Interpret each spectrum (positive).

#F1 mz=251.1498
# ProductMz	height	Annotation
251.1499	1.00	C12H19N4O2+ precursor
195.1116	0.80	C10H15N2O2+ (loss of C2H4N2)
167.1170	0.45	C9H15N2O+ (loss of C3H4N2O)
110.0715	0.40	C5H8N3+
178.1333	0.23	C10H16N3+ (loss of C2H3NO2)
125.0714	0.22	C6H9N2O+
166.0613	0.12	C7H8N3O2+ (loss of C5H11N)
194.1270	0.10
234.1216	0.09	C12H16N3O2+ (loss of NH3)
223.1546	0.09	C11H19N4O+ (loss of CO)
190.1356	0.07
224.1570	0.06
166.1325	0.06	C9H16N3+ (loss of C3H3NO2)
-> C12H19N4O2+; most likely C12H18N4O2 as [M+H]+. No structure assigned. Likely class: Carboxylic acids and derivatives. (p = 0.85). Elutes at 34 s.
Structure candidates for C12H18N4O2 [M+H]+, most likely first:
Cyclo(histidyl-leucyl), CC(C)CC1NC(=O)C(Cc2cnc[nH]2)NC1=O (37%)
not listed (63%)

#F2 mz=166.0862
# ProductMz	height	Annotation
120.0812	1.00	C8H10N+ phenylalanine immonium
103.0547	0.37	C8H7+ (loss of CH5NO2)
121.0822	0.13
166.0866	0.10	C9H12NO2+ precursor
149.0559	0.08
131.0495	0.05	C9H7O+ (loss of H2O + NH3)
104.0570	0.05
-> Best structure, with high confidence: Phenylalanine, NC(Cc1ccccc1)C(=O)O (C9H11NO2, [M+H]+). (p = 0.93). Elutes at 43 s.
Structure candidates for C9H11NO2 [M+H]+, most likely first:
Phenylalanine, NC(Cc1ccccc1)C(=O)O (93%)
not listed (7%)

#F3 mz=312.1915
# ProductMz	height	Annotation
213.1229	1.00	C10H17N2O3+ (loss of C5H9NO)
197.1279	0.62	C10H17N2O2+
312.1929	0.49	C15H26N3O4+ precursor
169.1339	0.23	C9H17N2O+
116.0699	0.16	C5H10NO2+
195.1108	0.09
217.1224	0.07	C14H17O2+ (loss of CH9N3O2)
214.1229	0.05	C14H16NO+ (loss of CH10N2O3)
276.1408	0.05
-> [M+H]+ of C15H25N3O4: Val-pro-pro, CC(C)C(N)C(=O)N1CCCC1C(=O)N1CCCC1C(=O)O, or an isomer much like it. (p = 0.91). Elutes at 47 s.
Structure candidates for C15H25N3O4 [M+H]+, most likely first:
Val-pro-pro, CC(C)C(N)C(=O)N1CCCC1C(=O)N1CCCC1C(=O)O (32%)
not listed (68%)

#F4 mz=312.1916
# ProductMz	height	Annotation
213.1227	1.00	C10H17N2O3+ (loss of C5H9NO)
197.1283	0.59	C10H17N2O2+
312.1899	0.49	C15H26N3O4+ precursor
169.1331	0.26	C9H17N2O+
116.0711	0.19	C5H10NO2+
214.1264	0.11
198.1300	0.10
199.1030	0.04
126.0538	0.03
-> [M+H]+ of C15H25N3O4: Val-pro-pro, CC(C)C(N)C(=O)N1CCCC1C(=O)N1CCCC1C(=O)O, or an isomer much like it. Likely class: Polypeptides. (p = 0.92). Elutes at 80 s.
Structure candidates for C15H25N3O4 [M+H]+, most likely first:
Val-pro-pro, CC(C)C(N)C(=O)N1CCCC1C(=O)N1CCCC1C(=O)O (43%)
not listed (57%)

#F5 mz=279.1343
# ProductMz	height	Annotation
136.0764	1.00	C8H10NO+ tyrosine immonium
279.1339	0.35	C14H19N2O4+ precursor
116.0705	0.33	C5H10NO2+ (piece *N1CCCC1C(=O)O)
119.0488	0.15	C8H7O+
114.0546	0.08	C5H8NO2+ (piece *N1CCCC1C(=O)O)
91.0524	0.07
262.1074	0.07	C14H16NO4+ (loss of NH3)
234.1124	0.04	C13H16NO3+ (loss of CH3NO)
166.0836	0.04
235.1093	0.04
-> Neutral formula C14H18N2O4 ([M+H]+); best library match tyrosyl-proline, SMILES NC(Cc1ccc(O)cc1)C(=O)N1CCCC1C(=O)O. Elutes at 145 s.

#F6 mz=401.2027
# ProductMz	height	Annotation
286.1396	1.00	C12H20N3O5+
173.0928	0.51	C7H13N2O3+
241.1173	0.50	C11H17N2O4+
159.0774	0.47	C6H11N2O3+
116.0699	0.44	C5H10NO2+
187.0711	0.32	C7H11N2O4+
215.1397	0.29	C10H19N2O3+
156.0767	0.27	C6H10N3O2+
401.2007	0.24	C17H29N4O7+ precursor
287.1397	0.24	C16H19N2O3+
258.1457	0.23	C11H20N3O4+
201.1202	0.19
174.0968	0.15
253.1272	0.11	C10H21O7+
120.0797	0.10	C8H10N+
285.1559	0.10	C12H21N4O4+
158.0944	0.09
160.0790	0.09
142.0477	0.08
382.1774	0.08
110.0703	0.08	C5H8N3+
186.0878	0.08	C7H12N3O3+
147.1169	0.07	C11H15+
235.1163	0.07	C10H19O6+
259.1520	0.07
229.1173	0.06	C10H17N2O4+
399.1998	0.06
216.1419	0.06
-> C17H29N4O7+; most likely C17H28N4O7 as [M+H]+. No structure assigned. (p = 0.92). Elutes at 184 s.

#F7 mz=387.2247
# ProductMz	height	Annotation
387.2244	1.00	C17H31N4O6+ precursor
274.1393	0.41	C11H20N3O5+
211.1440	0.08	C11H19N2O2+
155.0814	0.06	C7H11N2O2+
159.0762	0.06	C6H11N2O3+
256.1294	0.06	C11H18N3O4+
369.2132	0.05	C17H29N4O5+ (loss of H2O)
275.1405	0.05
183.1482	0.05	C10H19N2O+
127.0867	0.02	C6H11N2O+
177.0860	0.02	C6H13N2O4+
268.1664	0.02	C13H22N3O3+
212.1480	0.02
173.0926	0.02
-> C17H31N4O6+; most likely C17H30N4O6 as [M+H]+. No structure assigned. Likely class: Polypeptides. (p = 1.00). Elutes at 186 s.
Structure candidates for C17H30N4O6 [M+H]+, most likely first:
CCC(C)C(N)C(=O)N1CCCC1C(=O)NCC(=O)NC(C(=O)O)C(C)O (in silico) (11%)
CC(C)CC(N)C(=O)N1CCCC1C(=O)NCC(=O)NC(C(=O)O)C(C)O (in silico) (7%)
not listed (82%)

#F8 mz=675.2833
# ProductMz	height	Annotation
332.1456	1.00	C13H22N3O7+
675.2842	0.77	C27H43N6O14+ precursor
235.0894	0.28
304.1035	0.26
185.0917	0.23	C8H13N2O3+
245.0764	0.21
322.1151	0.19
157.0956	0.17
333.1476	0.16
244.1274	0.16
217.0805	0.11
227.0660	0.11
199.0701	0.09	C8H11N2O4+
431.2132	0.07
407.2027	0.06
344.1463	0.05
294.1188	0.05
389.1935	0.05
236.0950	0.05
334.1481	0.04
147.0780	0.04
435.2019	0.04
417.1896	0.04
657.2732	0.04
387.2196	0.04
286.1394	0.03
155.0798	0.03
314.1385	0.03
-> C27H43N6O14+; most likely C27H42N6O14 as [M+H]+. No structure assigned. (p = 0.94). Elutes at 186 s.

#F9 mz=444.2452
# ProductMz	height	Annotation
244.1289	1.00	C10H18N3O4+
147.0770	0.15	C5H11N2O3+
444.2451	0.15
245.1311	0.10
173.1286	0.07	C8H17N2O2+
227.1011	0.06
130.0492	0.04
-> C19H34N5O7+; most likely C19H33N5O7 as [M+H]+. No structure assigned. (p = 0.97). Elutes at 187 s.
Structure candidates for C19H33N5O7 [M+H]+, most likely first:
CCC(C)C(NC(=O)C(N)CO)C(=O)N1CCCC1C(=O)NC(CCC(N)=O)C(=O)O (in silico) (13%)
CC(C)CC(NC(=O)C(N)CO)C(=O)N1CCCC1C(=O)NC(CCC(N)=O)C(=O)O (in silico) (6%)
not listed (81%)

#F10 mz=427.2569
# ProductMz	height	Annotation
427.2566	1.00	C20H35N4O6+ precursor
217.1183	0.57	C9H17N2O4+
314.1711	0.41	C14H24N3O5+
211.1444	0.35	C11H19N2O2+
183.1489	0.14	C10H19N2O+
315.1731	0.06
126.0546	0.06	C6H8NO2+
218.1200	0.05
212.1472	0.04
409.2426	0.03	C20H33N4O5+ (loss of H2O)
195.1137	0.02	C10H15N2O2+
199.1064	0.02
98.0607	0.02
184.1533	0.02
167.1182	0.02
-> C20H35N4O6+; most likely C20H34N4O6 as [M+H]+. No structure assigned. (p = 0.97). Elutes at 188 s.
Structure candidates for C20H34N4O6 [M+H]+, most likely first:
CC(C)CC(N)C(=O)N1CCCC1C(=O)N1CCCC1C(=O)NC(C(=O)O)C(C)O (in silico) (12%)
CCC(C)C(N)C(=O)N1CCCC1C(=O)N1CCCC1C(=O)NC(C(=O)O)C(C)O (in silico) (8%)
not listed (80%)

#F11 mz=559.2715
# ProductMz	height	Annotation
244.1292	1.00	C10H18N3O4+
559.2729	0.42	C23H39N6O10+ precursor
147.0757	0.19	C5H11N2O3+
130.0483	0.19
245.1317	0.14
215.1361	0.10
227.1005	0.09
203.0626	0.08
229.1523	0.06
542.2472	0.06	C23H36N5O10+ (loss of NH3)
187.1067	0.06	C8H15N2O3+
343.1570	0.06
217.1141	0.06
557.3064	0.05
316.1867	0.05	C14H26N3O5+
556.3148	0.05
201.1241	0.05	C9H17N2O3+
426.2103	0.05
213.0795	0.05
357.2114	0.05
314.1417	0.05
-> C23H39N6O10+; most likely C23H38N6O10 as [M+H]+. No structure assigned. (p = 0.92). Elutes at 188 s.

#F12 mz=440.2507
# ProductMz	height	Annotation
440.2509	1.00	C20H34N5O6+ precursor
212.1028	0.27	C9H14N3O3+
327.1636	0.17	C14H23N4O5+
213.0872	0.15	C9H13N2O4+
196.0611	0.15
184.1076	0.12	C8H14N3O2+
167.0809	0.12	C8H11N2O2+
213.1227	0.09	C10H17N2O3+
229.1528	0.09
230.1138	0.08	C9H16N3O4+
116.0708	0.08	C5H10NO2+
195.0742	0.07
325.1862	0.06	C15H25N4O4+
171.0759	0.06	C7H11N2O3+
211.1443	0.05	C11H19N2O2+
328.1712	0.04	C14H24N4O5+•
125.0707	0.03	C6H9N2O+
343.1965	0.03	C15H27N4O5+ (loss of C5H7NO)
183.1489	0.03	C10H19N2O+
423.2237	0.03	C20H31N4O6+ (loss of NH3)
264.1343	0.03	C13H18N3O3+
214.0904	0.03
308.1631	0.03
310.1382	0.03	C14H20N3O5+
424.2254	0.02
326.1914	0.02
197.0616	0.02
185.0907	0.02
-> C20H34N5O6+; most likely C20H33N5O6 as [M+H]+. No structure assigned. (p = 0.97). Elutes at 195 s.
Structure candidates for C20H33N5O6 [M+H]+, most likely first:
CCC(C)C(N)C(=O)N1CCCC1C(=O)NC(CC(N)=O)C(=O)N1CCCC1C(=O)O (in silico) (7%)
CC(C)CC(N)C(=O)N1CCCC1C(=O)NC(CC(N)=O)C(=O)N1CCCC1C(=O)O (in silico) (5%)
not listed (88%)

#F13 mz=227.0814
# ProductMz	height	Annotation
227.0814	1.00	C13H11N2O2+ precursor
184.0626	0.35	C11H8N2O+•
212.0575	0.28	C12H8N2O2+•
199.0858	0.13	C12H11N2O+ (loss of CO)
225.1021	0.11
125.0721	0.09
181.0951	0.07
156.0699	0.06
155.0577	0.05
185.0661	0.05
213.0602	0.04
182.0835	0.03
200.0897	0.03
166.0531	0.03
170.0600	0.03	C11H8NO+ (loss of C2H3NO)
210.0735	0.02
-> C13H11N2O2+; most likely C13H10N2O2 as [M+H]+. No structure assigned. (p = 0.95). Elutes at 195 s.
Structure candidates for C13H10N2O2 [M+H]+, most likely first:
6-Methoxyphenazin-1-ol, COc1cccc2nc3c(O)cccc3nc12 (38%)
9-methoxyphenazin-1-ol, COc1cccc2nc3cccc(O)c3nc12 (5%)
Cn1c2cccc(=O)c-2nc2cccc(O)c21 (in silico) (3%)
not listed (54%)

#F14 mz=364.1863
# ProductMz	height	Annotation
364.1863	1.00	C18H26N3O5+ precursor
217.1180	0.88	C9H17N2O4+
245.1285	0.39	C14H17N2O2+
120.0804	0.35	C8H10N+
218.1184	0.11
346.1762	0.09	C18H24N3O4+ (loss of H2O)
103.0522	0.08
347.1790	0.07
246.1319	0.06
121.0812	0.05
199.1109	0.05	C14H15O+
200.1140	0.04
359.1868	0.04
170.0567	0.04	C6H8N3O3+
110.0708	0.04	C5H8N3+
249.1287	0.04
277.1177	0.04	C14H17N2O4+ (loss of C4H9NO)
175.1170	0.04
176.1072	0.03
332.1375	0.03
169.0867	0.03
-> C18H26N3O5+; most likely C18H25N3O5 as [M+H]+. No structure assigned. (p = 0.94). Elutes at 198 s.
Structure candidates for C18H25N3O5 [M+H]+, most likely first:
Phe-Pro-Thr, CC(O)C(NC(=O)C1CCCN1C(=O)C(N)Cc1ccccc1)C(=O)O (49%)
Phe-Thr-Pro, CC(O)C(NC(=O)C(N)Cc1ccccc1)C(=O)N1CCCC1C(=O)O (3%)
not listed (48%)

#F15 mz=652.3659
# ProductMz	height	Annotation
652.3662	1.00	C30H50N7O9+ precursor
314.1691	0.41
217.1188	0.30
208.1069	0.17	C10H14N3O2+
209.0949	0.11	C15H13O+
322.1786	0.11
315.1741	0.10
634.3556	0.10	C30H48N7O8+ (loss of H2O)
323.1807	0.06
181.0979	0.06	C9H13N2O2+
276.1701	0.05	C15H22N3O2+
199.1081	0.05	C9H15N2O3+
635.3536	0.05
167.1177	0.05	C9H15N2O+
198.1225	0.05	C9H16N3O2+
195.1159	0.05	C15H15+
226.1215	0.05	C15H16NO+
183.1483	0.04	C10H19N2O+
213.1195	0.04	C5H17N4O5+
227.1094	0.04
321.1897	0.04
339.2023	0.04
392.1764	0.04	C14H26N5O8+
120.0800	0.04	C8H10N+
211.1436	0.04	C11H19N2O2+
326.2045	0.03
180.1109	0.03
207.1019	0.03	C12H15O3+
-> C30H50N7O9+; most likely C30H49N7O9 as [M+H]+. No structure assigned. (p = 0.93). Elutes at 199 s.
Structure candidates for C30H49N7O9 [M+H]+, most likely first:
CC(C)CC(NC(=O)C1CCCN1C(=O)C(N)CCC(N)=O)C(=O)N1CCCC1C(=O)N1CCCC1C(=O)NC(C(=O)O)C(C)O (in silico) (16%)
not listed (84%)

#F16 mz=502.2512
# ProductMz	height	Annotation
274.1402	1.00	C11H20N3O5+
275.1414	0.13
256.1294	0.10	C11H18N3O4+
155.0803	0.08
201.1231	0.06	C9H17N2O3+
502.2498	0.05	C21H36N5O9+ precursor
159.0752	0.05
484.2387	0.04
-> C21H36N5O9+; most likely C21H35N5O9 as [M+H]+. No structure assigned. (p = 0.98). Elutes at 200 s.
Structure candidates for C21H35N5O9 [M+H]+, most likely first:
CC(C)CC(NC(=O)C(N)CC(=O)O)C(=O)N1CCCC1C(=O)NCC(=O)NC(C(=O)O)C(C)O (in silico) (7%)
CCC(C)C(NC(=O)C(N)CC(=O)O)C(=O)N1CCCC1C(=O)NCC(=O)NC(C(=O)O)C(C)O (in silico) (4%)
not listed (89%)

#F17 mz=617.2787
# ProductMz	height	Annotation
274.1401	1.00	C11H20N3O5+
617.2770	0.30	C25H41N6O12+ precursor
155.0811	0.17	C7H11N2O2+
275.1430	0.16
256.1297	0.13	C11H18N3O4+
159.0764	0.10	C6H11N2O3+
231.0609	0.08
599.2653	0.08	C25H39N6O11+ (loss of H2O)
203.0667	0.05
127.0870	0.05	C6H11N2O+
177.0854	0.05
344.1470	0.05
441.1987	0.03
-> C25H41N6O12+; most likely C25H40N6O12 as [M+H]+. No structure assigned. Likely class: Polypeptides. (p = 0.92). Elutes at 202 s.

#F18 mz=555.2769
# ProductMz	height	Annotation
327.1663	1.00
212.1028	0.45	C9H14N3O3+
555.2781	0.22	C24H39N6O9+ precursor
167.0810	0.17	C8H11N2O2+
184.1073	0.12	C8H14N3O2+
171.0746	0.12	C5H9N5O2+•
328.1673	0.09
213.0874	0.08
196.0608	0.08
230.1133	0.07	C9H16N3O4+
201.1226	0.07	C9H17N2O3+
260.1558	0.07
195.0781	0.07
229.1170	0.06	C10H17N2O4+
329.1769	0.06
553.2902	0.06
538.2523	0.05	C24H36N5O9+ (loss of NH3)
441.2185	0.05
156.1009	0.04	C8H14NO2+
185.0920	0.04	C8H13N2O3+
549.1528	0.04
191.0809	0.04	C10H11N2O2+
440.2163	0.04
326.2061	0.04	C16H28N3O4+
279.1377	0.04	C19H19O2+
262.1017	0.04
314.2084	0.04
326.1656	0.04
-> C24H39N6O9+; most likely C24H38N6O9 as [M+H]+. No structure assigned. Likely class: Polypeptides. (p = 0.94). Elutes at 203 s.
Structure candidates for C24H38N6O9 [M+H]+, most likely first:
CCC(C)C(NC(=O)C(N)CC(=O)O)C(=O)N1CCCC1C(=O)NC(CC(N)=O)C(=O)N1CCCC1C(=O)O (in silico) (7%)
CC(C)CC(NC(=O)C(N)CC(=O)O)C(=O)N1CCCC1C(=O)NC(CC(N)=O)C(=O)N1CCCC1C(=O)O (in silico) (3%)
not listed (90%)

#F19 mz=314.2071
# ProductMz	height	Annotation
201.1232	1.00	C9H17N2O3+
314.2066	0.61	C15H28N3O4+ precursor
155.1187	0.33	C8H15N2O+
197.1279	0.27	C10H17N2O2+
169.1335	0.25	C9H17N2O+
112.1115	0.12	C7H14N+
98.0972	0.10	C6H12N+
148.0593	0.10	C5H10NO4+
202.1264	0.07
118.0872	0.06	C5H12NO2+
156.1230	0.06
142.0847	0.05
141.1389	0.05	C8H17N2+
203.0772	0.05
282.0965	0.05
198.1185	0.05
296.1960	0.04	C15H26N3O3+ (loss of H2O)
130.0499	0.04	C5H8NO3+
281.0887	0.04
296.0531	0.03
198.1360	0.03
116.0693	0.03
284.1221	0.03
253.0934	0.03
312.1316	0.03
199.0692	0.03
312.1843	0.03
-> Composition C15H28N3O4+; not identified further. (p = 0.99). Elutes at 205 s.

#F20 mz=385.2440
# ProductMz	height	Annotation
215.1389	1.00	C10H19N2O3+
268.1655	0.63	C13H22N3O3+
385.2434	0.63	C18H33N4O5+ precursor
155.0812	0.51	C7H11N2O2+
127.0866	0.46	C6H11N2O+
272.1617	0.20
240.1701	0.20	C12H22N3O2+
383.1893	0.17
269.1638	0.16	C17H21N2O+
229.1530	0.15	C11H21N2O3+
216.1415	0.14
383.2281	0.12
116.0735	0.10
171.1136	0.10	C8H15N2O2+
211.1400	0.08	C6H19N4O4+
343.1448	0.07
120.0830	0.07
222.1264	0.06	C16H16N+
286.1772	0.06
156.0856	0.06
368.2227	0.06
174.0599	0.06
268.1298	0.06	C12H18N3O4+
242.0970	0.05
129.0941	0.05
236.0741	0.05
339.2420	0.05
367.2031	0.05
-> C18H33N4O5+; most likely C18H32N4O5 as [M+H]+. No structure assigned. (p = 0.94). Elutes at 208 s.

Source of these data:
Listed for the study as a whole: Pseudomonas, Stenotrophomonas, Achromobacter
MS platform: maXis
Health: cystic fibrosis lung isolate
Material: bacterial culture
Title: MicrobialIsolates CFlungs
Accession: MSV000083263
